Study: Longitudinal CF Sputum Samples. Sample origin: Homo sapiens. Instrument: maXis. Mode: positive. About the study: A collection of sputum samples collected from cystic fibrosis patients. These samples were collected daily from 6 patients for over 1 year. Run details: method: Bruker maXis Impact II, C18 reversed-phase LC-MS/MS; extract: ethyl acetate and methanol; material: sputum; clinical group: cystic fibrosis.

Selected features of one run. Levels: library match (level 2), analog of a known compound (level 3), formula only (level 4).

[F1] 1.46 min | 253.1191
* 84.077	7
* 86.093	6
* 103.052	6
* 120.078	100
* 121.080	10
* 144.079	7
* 162.091	5 "C10H12NO+ loss of C2H5NO3"
* 166.085	74 "C9H12NO2+ loss of C3H5NO2"
* 167.086	9
* 207.113	6 "C11H15N2O2+ loss of CH2O2"
Identity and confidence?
Formula C12H16N2O4, ion [M+H]+. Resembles Ser-phe (O=C(O)C(Cc1ccccc1)NC(=O)C(N)CO) but not peak for peak; possibly an isomer. Compound class: Carboxylic acids and derivatives.

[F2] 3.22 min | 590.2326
* 86.093	52
* 88.035	55
* 130.048	32
* 158.044	72 "C6H8NO4+"
* 201.122	25 "C9H17N2O3+"
* 203.066	35 "C7H11N2O5+"
* 231.062	64 "C8H11N2O6+"
* 273.073	100 "C13H11N3O4+•"
* 342.097	15
* 388.102	37
What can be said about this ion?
Ion C23H36N5O13+, likely [M+H]+ of C23H35N5O13; structure open. Class: Carboxylic acids and derivatives.
Candidates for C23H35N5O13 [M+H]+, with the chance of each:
- CCC(C)C(NC(=O)C(CC(=O)O)NC(=O)C(CC(=O)O)NC(=O)C(CC(=O)O)NC(C)=O)C(=O)NC(C)C(=O)O (in silico): 0.19
- none of these: 0.81

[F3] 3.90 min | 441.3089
* 70.060	26
* 86.092	28
* 87.096	8
* 116.065	7
* 120.078	12
* 129.100	9
* 169.136	6
* 199.181	16 "C11H23N2O+"
* 215.140	100 "C13H17N3+•"
* 216.144	9
Which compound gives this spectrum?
Ion C22H41N4O5+, likely [M+H]+ of C22H40N4O5; structure open. Class: Polypeptides.
Candidates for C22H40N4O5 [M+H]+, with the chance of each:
- CCC(C)C(NC(=O)C(N)CC(C)C)C(=O)N1CCCC1C(=O)NC(C(=O)O)C(C)C (in silico): 0.05
- CC(C)CC(N)C(=O)NC(CC(C)C)C(=O)N1CCCC1C(=O)NC(C(=O)O)C(C)C (in silico): 0.04
- CCC(C)C(N)C(=O)NC(C(=O)N1CCCC1C(=O)NC(C(=O)O)C(C)C)C(C)CC (in silico): 0.03
- CCC(C)C(N)C(=O)NC(CC(C)C)C(=O)N1CCCC1C(=O)NC(C(=O)O)C(C)C (in silico): 0.03
- none of these: 0.85

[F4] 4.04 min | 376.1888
* 70.062	9
* 86.091	11
* 116.068	9
* 120.078	100
* 121.080	18
* 166.086	10 "C9H12NO2+"
* 183.114	10
* 229.155	14 "C11H21N2O3+ loss of C8H5NO2"
* 231.112	30 "C13H15N2O2+ loss of C6H11NO3"
* 263.138	37 "C14H19N2O3+ loss of C5H7NO2"
Best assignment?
Composition C19H26N3O5+; not identified further. This ion alone may not settle the call.
